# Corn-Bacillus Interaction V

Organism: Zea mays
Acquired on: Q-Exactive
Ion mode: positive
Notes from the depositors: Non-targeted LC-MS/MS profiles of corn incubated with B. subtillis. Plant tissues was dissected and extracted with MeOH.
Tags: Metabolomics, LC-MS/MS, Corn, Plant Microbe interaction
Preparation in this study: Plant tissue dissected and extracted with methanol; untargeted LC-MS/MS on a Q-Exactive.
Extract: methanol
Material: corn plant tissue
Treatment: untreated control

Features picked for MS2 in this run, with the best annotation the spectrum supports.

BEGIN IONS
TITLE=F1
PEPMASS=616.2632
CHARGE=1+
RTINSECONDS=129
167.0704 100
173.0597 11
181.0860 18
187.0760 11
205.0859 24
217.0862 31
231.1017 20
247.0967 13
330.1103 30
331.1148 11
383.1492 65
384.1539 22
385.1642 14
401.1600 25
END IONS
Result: C28H42NO14+; most likely C28H38O14 as [M+NH4]+. No structure assigned.
Peak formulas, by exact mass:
  167.0704 C9H11O3+
  173.0597 C11H9O2+
  181.0860 C10H13O3+
  187.0760 C12H11O2+
  205.0859 C12H13O3+
  217.0862 C13H13O3+
  231.1017 C14H15O3+
  247.0967 C14H15O4+
  330.1103 C18H18O6+•

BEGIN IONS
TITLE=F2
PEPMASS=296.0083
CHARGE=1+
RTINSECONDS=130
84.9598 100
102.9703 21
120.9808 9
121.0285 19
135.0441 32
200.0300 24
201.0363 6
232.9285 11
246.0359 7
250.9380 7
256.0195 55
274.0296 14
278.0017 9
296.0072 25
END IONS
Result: Unknown.

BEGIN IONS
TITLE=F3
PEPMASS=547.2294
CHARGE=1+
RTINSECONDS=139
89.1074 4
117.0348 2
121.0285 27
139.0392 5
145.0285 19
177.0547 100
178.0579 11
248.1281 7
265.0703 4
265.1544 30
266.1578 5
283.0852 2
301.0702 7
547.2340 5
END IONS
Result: C27H35N2O10+; most likely C27H34N2O10 as [M+H]+. No structure assigned.
Peak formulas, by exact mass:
  121.0285 C7H5O2+
  139.0392 C7H7O3+
  145.0285 C9H5O2+
  177.0547 C10H9O3+
  248.1281 C14H18NO3+
  265.1544 C14H21N2O3+
  301.0702 C16H13O6+
  547.2340 C27H35N2O10+ (precursor)
Ranked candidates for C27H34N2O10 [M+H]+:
  COc1cc(C=CC(=O)NCCCCN)ccc1OC1OC(COC(=O)c2ccc(O)cc2)C(O)C(O)C1O (in silico) 0.20
  not listed 0.80

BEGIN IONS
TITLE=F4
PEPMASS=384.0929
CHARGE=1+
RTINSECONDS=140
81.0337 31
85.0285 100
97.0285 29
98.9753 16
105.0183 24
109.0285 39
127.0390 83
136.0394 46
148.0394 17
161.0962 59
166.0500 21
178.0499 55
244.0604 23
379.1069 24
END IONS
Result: C16H18NO10+; most likely C16H17NO10 as [M+H]+. No structure assigned.
Peak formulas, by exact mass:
  81.0337 C5H5O+
  85.0285 C4H5O2+
  97.0285 C5H5O2+
  105.0183 C3H5O4+
  109.0285 C6H5O2+
  127.0390 C6H7O3+
  136.0394 C7H6NO2+
  148.0394 C8H6NO2+
  161.0962 C11H13O+
  166.0500 C8H8NO3+
  178.0499 C9H8NO3+
  244.0604 C13H10NO4+
Ranked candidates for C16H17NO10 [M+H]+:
  O=C(O)CC(=O)OCC1OC(n2c(=O)oc3ccccc32)C(O)C(O)C1O (in silico) 0.15
  not listed 0.85

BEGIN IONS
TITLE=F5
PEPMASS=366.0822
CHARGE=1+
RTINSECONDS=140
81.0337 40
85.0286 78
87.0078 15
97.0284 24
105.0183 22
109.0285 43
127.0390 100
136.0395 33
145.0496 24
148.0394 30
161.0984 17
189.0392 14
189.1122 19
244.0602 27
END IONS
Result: Composition C16H16NO9+; not identified further. Another ion of the same compound would help confirm this.
Peak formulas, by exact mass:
  81.0337 C5H5O+
  85.0286 C4H5O2+
  87.0078 C3H3O3+
  97.0284 C5H5O2+
  105.0183 C3H5O4+
  109.0285 C6H5O2+
  127.0390 C6H7O3+
  136.0395 C7H6NO2+
  145.0496 C6H9O4+
  148.0394 C8H6NO2+
  189.0392 C7H9O6+
  244.0602 C13H10NO4+

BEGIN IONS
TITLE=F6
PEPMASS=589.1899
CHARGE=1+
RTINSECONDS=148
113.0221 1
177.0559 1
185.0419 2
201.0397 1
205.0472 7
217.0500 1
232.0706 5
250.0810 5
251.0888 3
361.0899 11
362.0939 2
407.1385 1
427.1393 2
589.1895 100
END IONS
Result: C27H34NaO13+; most likely C27H34O13 as [M+Na]+. No structure assigned.
Peak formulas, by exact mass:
  185.0419 C6H10NaO5+
  201.0397 C8H9O6+
  205.0472 C9H10NaO4+
  217.0500 C12H9O4+
  232.0706 C11H13NaO4+•
  250.0810 C11H15NaO5+•
  251.0888 C11H16NaO5+
  361.0899 C16H18NaO8+
  427.1393 C23H23O8+
  589.1895 C27H34NaO13+ (precursor)
Ranked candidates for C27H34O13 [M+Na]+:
  COc1cc(C=CC(=O)OCC2OC(Oc3c(OC)cc(CC(O)CO)cc3OC)C(O)C(O)C2O)ccc1O (in silico) 0.14
  not listed 0.86

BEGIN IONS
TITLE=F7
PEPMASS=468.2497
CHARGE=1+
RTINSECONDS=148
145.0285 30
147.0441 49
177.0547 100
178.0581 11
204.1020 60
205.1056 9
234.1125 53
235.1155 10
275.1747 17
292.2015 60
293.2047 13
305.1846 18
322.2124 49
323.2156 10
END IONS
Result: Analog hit: Caffeoyl,feruloyl-spermidine | COc1cc(C=CC(=O)NCCCCNCCCNC(=O)C=Cc2ccc(O)c(O)c2)ccc1O | [M+H]+ | delta -15.9949 | -O. Formula C26H33N3O5, [M+H]+. Treat the relationship as a lead only.
Peak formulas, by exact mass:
  147.0441 C9H7O2+
  177.0547 C10H9O3+
  204.1020 C12H14NO2+
  275.1747 C16H23N2O2+
  292.2015 C16H26N3O2+
  322.2124 C17H28N3O3+

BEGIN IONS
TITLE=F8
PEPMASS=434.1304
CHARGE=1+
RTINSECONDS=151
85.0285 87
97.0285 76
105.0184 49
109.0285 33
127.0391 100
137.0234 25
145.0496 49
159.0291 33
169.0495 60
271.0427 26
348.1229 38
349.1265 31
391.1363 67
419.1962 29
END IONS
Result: C17H24NO12+; most likely C17H20O12 as [M+NH4]+. No structure assigned.
Peak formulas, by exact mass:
  85.0285 C4H5O2+
  97.0285 C5H5O2+
  105.0184 C3H5O4+
  109.0285 C6H5O2+
  127.0391 C6H7O3+
  137.0234 C7H5O3+
  145.0496 C6H9O4+
  159.0291 C6H7O5+
  169.0495 C8H9O4+

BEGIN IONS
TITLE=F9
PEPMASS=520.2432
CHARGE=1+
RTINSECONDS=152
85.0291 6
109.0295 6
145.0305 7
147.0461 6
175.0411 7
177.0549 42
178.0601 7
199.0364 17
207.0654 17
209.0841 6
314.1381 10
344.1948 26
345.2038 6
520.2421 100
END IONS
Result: Di-feruloyl-spermidine, COc1cc(C=CC(=O)NCCCCNCCCNC(=O)C=Cc2ccc(O)c(OC)c2)ccc1O or a close isomer (C27H35N3O6, [M+Na]+). Another ion of the same compound would help confirm this.
Peak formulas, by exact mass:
  85.0291 C4H5O2+
  177.0549 C10H9O3+
  199.0364 C10H8NaO3+
  207.0654 C11H11O4+
  209.0841 C14H11NO+•
  314.1381 C18H20NO4+
  344.1948 C17H27N3NaO3+
  345.2038 C19H30NaO4+
  520.2421 C27H35N3NaO6+ (precursor)

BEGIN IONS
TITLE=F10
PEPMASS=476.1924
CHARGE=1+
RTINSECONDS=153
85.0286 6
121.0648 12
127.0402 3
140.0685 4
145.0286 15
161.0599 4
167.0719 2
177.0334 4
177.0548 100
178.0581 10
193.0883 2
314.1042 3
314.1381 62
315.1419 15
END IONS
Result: C24H30NO9+; most likely C24H29NO9 as [M+H]+. No structure assigned.
Peak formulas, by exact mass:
  85.0286 C4H5O2+
  121.0648 C8H9O+
  145.0286 C9H5O2+
  177.0548 C10H9O3+
  314.1381 C18H20NO4+
Ranked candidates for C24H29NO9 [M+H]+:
  COc1cc(C=CC(=O)NCCc2ccc(O)cc2)ccc1OC1OC(CO)C(O)C(O)C1O 0.47
  N-feruloyl tyramine-4-O-glucoside, COc1cc(C=CC(=O)NCCc2ccc(OC3OC(CO)C(O)C(O)C3O)cc2)ccc1O 0.30
  not listed 0.23

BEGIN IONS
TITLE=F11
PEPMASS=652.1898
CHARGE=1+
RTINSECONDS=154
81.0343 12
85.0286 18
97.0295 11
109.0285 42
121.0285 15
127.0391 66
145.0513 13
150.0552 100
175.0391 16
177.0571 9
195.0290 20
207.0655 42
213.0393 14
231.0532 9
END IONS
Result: Composition C29H34NO16+; not identified further.
Peak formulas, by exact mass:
  81.0343 C5H5O+
  85.0286 C4H5O2+
  109.0285 C6H5O2+
  121.0285 C7H5O2+
  127.0391 C6H7O3+
  145.0513 C9H7NO+•
  150.0552 C8H8NO2+
  175.0391 C10H7O3+
  195.0290 C9H7O5+
  207.0655 C11H11O4+
  213.0393 C9H9O6+

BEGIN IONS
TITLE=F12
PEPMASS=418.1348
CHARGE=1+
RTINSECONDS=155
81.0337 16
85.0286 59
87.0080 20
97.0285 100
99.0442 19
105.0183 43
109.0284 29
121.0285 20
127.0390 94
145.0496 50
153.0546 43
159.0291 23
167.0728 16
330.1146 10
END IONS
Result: C17H24NO11+; most likely C17H20O11 as [M+NH4]+. No structure assigned.
Peak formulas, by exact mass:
  81.0337 C5H5O+
  85.0286 C4H5O2+
  87.0080 C3H3O3+
  97.0285 C5H5O2+
  99.0442 C5H7O2+
  105.0183 C3H5O4+
  109.0284 C6H5O2+
  121.0285 C7H5O2+
  127.0390 C6H7O3+
  145.0496 C6H9O4+
  153.0546 C8H9O3+
  159.0291 C6H7O5+
  167.0728 C12H9N+•
Ranked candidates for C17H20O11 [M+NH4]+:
  COC(=O)c1ccccc1OC1OC(COC(=O)CC(=O)O)C(O)C(O)C1O (in silico) 0.11
  not listed 0.89

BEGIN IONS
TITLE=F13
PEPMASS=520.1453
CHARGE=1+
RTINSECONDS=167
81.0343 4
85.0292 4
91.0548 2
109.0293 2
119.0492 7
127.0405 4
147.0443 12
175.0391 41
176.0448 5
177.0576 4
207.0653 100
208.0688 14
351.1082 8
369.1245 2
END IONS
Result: Composition C24H26NO12+; not identified further.
Peak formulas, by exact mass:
  81.0343 C5H5O+
  119.0492 C8H7O+
  147.0443 C9H7O2+
  175.0391 C10H7O3+
  207.0653 C11H11O4+
  351.1082 C17H19O8+

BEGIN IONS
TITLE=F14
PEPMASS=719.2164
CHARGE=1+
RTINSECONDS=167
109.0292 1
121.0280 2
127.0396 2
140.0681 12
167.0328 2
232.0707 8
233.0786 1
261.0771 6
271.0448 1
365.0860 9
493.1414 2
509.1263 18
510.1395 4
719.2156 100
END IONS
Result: C32H40NaO17+; most likely C32H40O17 as [M+Na]+. No structure assigned.
Peak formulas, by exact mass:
  109.0292 C6H5O2+
  121.0280 C7H5O2+
  127.0396 C6H7O3+
  232.0707 C11H13NaO4+•
  233.0786 C11H14NaO4+
  261.0771 C14H13O5+
  271.0448 C11H11O8+
  493.1414 C16H29O17+
  509.1263 C21H26NaO13+
  719.2156 C32H40NaO17+ (precursor)

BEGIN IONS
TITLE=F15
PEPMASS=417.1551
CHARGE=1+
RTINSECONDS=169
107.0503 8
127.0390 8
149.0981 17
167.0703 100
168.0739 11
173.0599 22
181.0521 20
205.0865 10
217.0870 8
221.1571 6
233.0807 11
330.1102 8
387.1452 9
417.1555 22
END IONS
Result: Composition C22H25O8+; not identified further.
Peak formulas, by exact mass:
  127.0390 C6H7O3+
  167.0703 C9H11O3+
  173.0599 C11H9O2+
  205.0865 C12H13O3+
  217.0870 C13H13O3+
  233.0807 C13H13O4+
  387.1452 C21H23O7+ loss of CH2O
  417.1555 C22H25O8+ (precursor)
Ranked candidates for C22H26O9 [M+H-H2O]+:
  Ciwujiatone, COc1cc(C(=O)C2COC(c3cc(OC)c(O)c(OC)c3)C2CO)cc(OC)c1O 0.30
  not listed 0.70

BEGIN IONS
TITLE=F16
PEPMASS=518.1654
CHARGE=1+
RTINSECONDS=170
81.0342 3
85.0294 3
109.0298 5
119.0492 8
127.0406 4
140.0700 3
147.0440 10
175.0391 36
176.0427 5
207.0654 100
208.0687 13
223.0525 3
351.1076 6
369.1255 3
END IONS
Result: Composition C25H28NO11+; not identified further.
Peak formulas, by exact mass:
  119.0492 C8H7O+
  147.0440 C9H7O2+
  175.0391 C10H7O3+
  207.0654 C11H11O4+
  351.1076 C17H19O8+

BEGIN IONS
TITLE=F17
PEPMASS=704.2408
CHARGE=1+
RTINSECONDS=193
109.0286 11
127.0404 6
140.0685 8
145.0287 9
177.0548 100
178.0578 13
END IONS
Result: C30H42NO18+; most likely C30H38O18 as [M+NH4]+. No structure assigned.
Peak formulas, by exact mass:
  109.0286 C6H5O2+
  145.0287 C9H5O2+
  177.0548 C10H9O3+
Ranked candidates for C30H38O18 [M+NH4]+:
  COc1cc(C=CC(=O)OCC2OC(COC(C)=O)(OC3OC(COC(C)=O)C(OC(C)=O)C(O)C3OC(C)=O)C(O)C2O)ccc1O 0.08
  COc1cc(C=CC(=O)OC2C(O)C(CO)OC2(COC(C)=O)OC2OC(COC(C)=O)C(O)C(OC(C)=O)C2OC(C)=O)ccc1O 0.06
  COc1cc(C=CC(=O)OC2C(O)C(CO)OC2(COC(C)=O)OC2OC(COC(C)=O)C(OC(C)=O)C(OC(C)=O)C2O)ccc1O (in silico) 0.04
  not listed 0.82

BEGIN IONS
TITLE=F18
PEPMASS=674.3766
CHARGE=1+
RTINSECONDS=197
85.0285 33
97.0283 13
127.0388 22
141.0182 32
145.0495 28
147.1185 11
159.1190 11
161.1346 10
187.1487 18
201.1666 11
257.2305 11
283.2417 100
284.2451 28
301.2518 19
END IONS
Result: C33H56NO13+; most likely C33H52O13 as [M+NH4]+. No structure assigned.
Peak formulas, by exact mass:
  85.0285 C4H5O2+
  97.0283 C5H5O2+
  127.0388 C6H7O3+
  141.0182 C6H5O4+
  145.0495 C6H9O4+
  187.1487 C14H19+
  283.2417 C21H31+
  301.2518 C21H33O+

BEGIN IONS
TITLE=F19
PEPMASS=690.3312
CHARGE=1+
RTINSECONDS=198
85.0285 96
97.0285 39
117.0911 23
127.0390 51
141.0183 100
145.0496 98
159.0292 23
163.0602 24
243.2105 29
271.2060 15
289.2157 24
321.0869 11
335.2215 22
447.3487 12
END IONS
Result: C32H52NO15+; most likely C32H48O15 as [M+NH4]+. No structure assigned.
Peak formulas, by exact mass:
  85.0285 C4H5O2+
  97.0285 C5H5O2+
  117.0911 C6H13O2+
  127.0390 C6H7O3+
  141.0183 C6H5O4+
  145.0496 C6H9O4+
  159.0292 C6H7O5+
  163.0602 C6H11O5+
  243.2105 C18H27+
  271.2060 C19H27O+
  289.2157 C19H29O2+
  335.2215 C20H31O4+
  447.3487 C28H47O4+

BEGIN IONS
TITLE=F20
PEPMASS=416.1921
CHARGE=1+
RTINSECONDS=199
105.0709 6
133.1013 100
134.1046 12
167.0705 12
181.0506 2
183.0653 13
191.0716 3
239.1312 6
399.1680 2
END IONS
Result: C19H30NO9+; most likely C19H26O9 as [M+NH4]+. No structure assigned.
Peak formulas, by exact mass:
  105.0709 C8H9+
  133.1013 C10H13+
  167.0705 C9H11O3+
  183.0653 C9H11O4+
Ranked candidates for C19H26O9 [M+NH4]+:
  CC(C)c1ccc(COC2OC(COC(=O)CC(=O)O)C(O)C(O)C2O)cc1 (in silico) 0.16
  not listed 0.84

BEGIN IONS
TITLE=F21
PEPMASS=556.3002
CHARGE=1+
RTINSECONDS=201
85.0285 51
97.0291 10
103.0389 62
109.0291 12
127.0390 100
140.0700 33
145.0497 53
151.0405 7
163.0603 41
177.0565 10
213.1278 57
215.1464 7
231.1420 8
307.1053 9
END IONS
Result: Composition C24H46NO13+; not identified further.
Peak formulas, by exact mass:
  85.0285 C4H5O2+
  97.0291 C5H5O2+
  103.0389 C4H7O3+
  109.0291 C6H5O2+
  127.0390 C6H7O3+
  145.0497 C6H9O4+
  163.0603 C6H11O5+
  177.0565 C13H7N+•
  213.1278 C15H17O+

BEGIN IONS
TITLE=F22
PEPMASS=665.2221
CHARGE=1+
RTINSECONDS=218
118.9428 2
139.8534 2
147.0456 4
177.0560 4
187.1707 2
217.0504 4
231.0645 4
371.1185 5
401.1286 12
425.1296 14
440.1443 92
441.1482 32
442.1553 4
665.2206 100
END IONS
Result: C33H38NaO13+; most likely C33H38O13 as [M+Na]+. No structure assigned.
Peak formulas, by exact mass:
  217.0504 C12H9O4+
  231.0645 C13H11O4+
  371.1185 C13H23O12+
  425.1296 C16H25O13+
  440.1443 C22H25NaO8+•
  665.2206 C33H38NaO13+ (precursor)
Ranked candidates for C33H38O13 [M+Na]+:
  HDPP-syringaresinol, COc1cc(C(=O)C(CO)Oc2c(OC)cc(C3OCC4C(c5cc(OC)c(O)c(OC)c5)OCC34)cc2OC)cc(OC)c1O (in silico) 0.23
  not listed 0.77

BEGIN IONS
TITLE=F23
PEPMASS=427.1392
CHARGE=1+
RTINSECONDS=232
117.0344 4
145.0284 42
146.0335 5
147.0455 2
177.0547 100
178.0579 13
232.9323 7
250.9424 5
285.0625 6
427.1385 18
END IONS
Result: Composition C23H23O8+; not identified further. Another ion of the same compound would help confirm this.
Peak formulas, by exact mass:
  117.0344 C8H5O+
  145.0284 C9H5O2+
  177.0547 C10H9O3+
  427.1385 C23H23O8+ (precursor)

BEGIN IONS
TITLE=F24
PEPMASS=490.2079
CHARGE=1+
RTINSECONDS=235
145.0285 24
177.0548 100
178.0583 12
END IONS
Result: Composition C25H32NO9+; not identified further.
Peak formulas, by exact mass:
  145.0285 C9H5O2+
  177.0548 C10H9O3+

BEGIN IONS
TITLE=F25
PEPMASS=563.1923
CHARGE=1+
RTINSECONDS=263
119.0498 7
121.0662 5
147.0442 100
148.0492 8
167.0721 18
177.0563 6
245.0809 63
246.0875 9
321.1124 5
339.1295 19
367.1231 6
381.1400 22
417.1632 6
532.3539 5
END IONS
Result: Composition C31H31O10+; not identified further.
Peak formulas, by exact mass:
  119.0498 C8H7O+
  147.0442 C9H7O2+
  245.0809 C14H13O4+
  321.1124 C20H17O4+
Ranked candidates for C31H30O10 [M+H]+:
  COC(=O)C=Cc1cc(OC)c2c(c1)C(COC(=O)C=Cc1ccc(O)cc1)C(c1cc(OC)c(O)c(OC)c1)O2 (in silico) 0.08
  COc1cc(C=C(C=O)C(=Cc2cc(OC)c(O)c(OC)c2)COC(=O)C=Cc2ccc(O)cc2)cc(OC)c1O (in silico) 0.06
  not listed 0.86

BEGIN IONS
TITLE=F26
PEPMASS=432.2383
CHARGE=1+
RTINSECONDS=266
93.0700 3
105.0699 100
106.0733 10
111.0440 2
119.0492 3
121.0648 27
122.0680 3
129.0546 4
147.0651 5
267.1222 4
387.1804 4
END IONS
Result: C24H34NO6+; most likely C24H30O6 as [M+NH4]+. No structure assigned.
Peak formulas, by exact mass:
  105.0699 C8H9+
  121.0648 C8H9O+
  147.0651 C6H11O4+
  387.1804 C22H27O6+ loss of C2H7N

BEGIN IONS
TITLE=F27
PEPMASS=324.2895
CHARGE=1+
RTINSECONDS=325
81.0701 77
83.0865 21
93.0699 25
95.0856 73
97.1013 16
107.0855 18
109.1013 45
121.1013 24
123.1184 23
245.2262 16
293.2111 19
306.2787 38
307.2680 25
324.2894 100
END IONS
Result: Composition C20H38NO2+; not identified further.
Peak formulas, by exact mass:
  81.0701 C6H9+
  83.0865 C6H11+
  93.0699 C7H9+
  95.0856 C7H11+
  97.1013 C7H13+
  107.0855 C8H11+
  109.1013 C8H13+
  121.1013 C9H13+
  245.2262 C18H29+ loss of C2H9NO2
  306.2787 C20H36NO+ loss of H2O
  324.2894 C20H38NO2+ (precursor)

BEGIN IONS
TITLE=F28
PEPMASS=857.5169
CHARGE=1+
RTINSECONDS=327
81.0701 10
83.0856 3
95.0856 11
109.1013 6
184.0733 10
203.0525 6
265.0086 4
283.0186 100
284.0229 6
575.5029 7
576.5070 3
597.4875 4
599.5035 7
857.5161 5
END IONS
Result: C43H79NaO13P+; most likely C43H79O13P as [M+Na]+. No structure assigned.
Peak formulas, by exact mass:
  81.0701 C6H9+
  95.0856 C7H11+
  109.1013 C8H13+
  203.0525 C6H12NaO6+
  265.0086 C6H11NaO8P+
  283.0186 C6H13NaO9P+
  857.5161 C43H79NaO13P+ (precursor)

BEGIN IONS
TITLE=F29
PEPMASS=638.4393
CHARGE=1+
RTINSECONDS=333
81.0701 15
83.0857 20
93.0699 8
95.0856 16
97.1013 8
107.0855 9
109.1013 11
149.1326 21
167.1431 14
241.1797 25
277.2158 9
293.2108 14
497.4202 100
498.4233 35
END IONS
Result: Composition C32H65NO9P+; not identified further. Class: Glycerophospholipids.
Peak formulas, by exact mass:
  81.0701 C6H9+
  83.0857 C6H11+
  93.0699 C7H9+
  95.0856 C7H11+
  97.1013 C7H13+
  107.0855 C8H11+
  109.1013 C8H13+
  149.1326 C11H17+
  167.1431 C11H19O+
  241.1797 C14H25O3+
  277.2158 C18H29O2+
  293.2108 C18H29O3+
  497.4202 C30H57O5+

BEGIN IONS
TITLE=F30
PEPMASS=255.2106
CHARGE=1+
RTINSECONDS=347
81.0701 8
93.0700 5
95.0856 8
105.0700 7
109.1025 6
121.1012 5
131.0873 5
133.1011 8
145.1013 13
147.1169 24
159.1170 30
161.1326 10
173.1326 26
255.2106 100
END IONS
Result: Composition C19H27+; not identified further.
Peak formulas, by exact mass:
  81.0701 C6H9+
  93.0700 C7H9+
  95.0856 C7H11+
  105.0700 C8H9+
  121.1012 C9H13+
  133.1011 C10H13+
  145.1013 C11H13+
  147.1169 C11H15+
  159.1170 C12H15+ loss of C7H12
  161.1326 C12H17+ loss of C7H10
  173.1326 C13H17+ loss of C6H10
  255.2106 C19H27+ (precursor)
Ranked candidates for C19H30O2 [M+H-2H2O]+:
  CC12C=CCC1C1C(O)CC3CC(O)CCC3(C)C1CC2 0.10
  not listed 0.90

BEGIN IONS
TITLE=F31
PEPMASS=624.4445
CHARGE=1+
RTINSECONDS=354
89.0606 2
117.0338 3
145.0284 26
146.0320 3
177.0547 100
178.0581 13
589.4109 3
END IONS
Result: C35H62NO8+; most likely C35H58O8 as [M+NH4]+. No structure assigned.
Peak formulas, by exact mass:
  145.0284 C9H5O2+
  177.0547 C10H9O3+
Ranked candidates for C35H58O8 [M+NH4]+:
  COc1cc(C=CC(=O)OCC(O)COC(=O)CCCCCCCCCCCCCCCCCCCCCO)ccc1O (in silico) 0.11
  COc1cc(C=CC(=O)OCCCCCCCCCCCCCCCCCCCCCC(=O)OCC(O)CO)ccc1O (in silico) 0.05
  not listed 0.84

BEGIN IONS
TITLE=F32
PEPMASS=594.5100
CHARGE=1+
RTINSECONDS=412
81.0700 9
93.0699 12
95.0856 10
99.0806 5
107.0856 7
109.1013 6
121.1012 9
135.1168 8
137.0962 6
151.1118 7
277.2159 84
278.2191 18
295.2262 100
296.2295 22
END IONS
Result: C36H68NO5+; most likely C36H64O5 as [M+NH4]+. No structure assigned.
Peak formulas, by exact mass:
  81.0700 C6H9+
  93.0699 C7H9+
  95.0856 C7H11+
  99.0806 C6H11O+
  107.0856 C8H11+
  109.1013 C8H13+
  121.1012 C9H13+
  135.1168 C10H15+
  137.0962 C9H13O+
  151.1118 C10H15O+
  277.2159 C18H29O2+
  295.2262 C18H31O3+
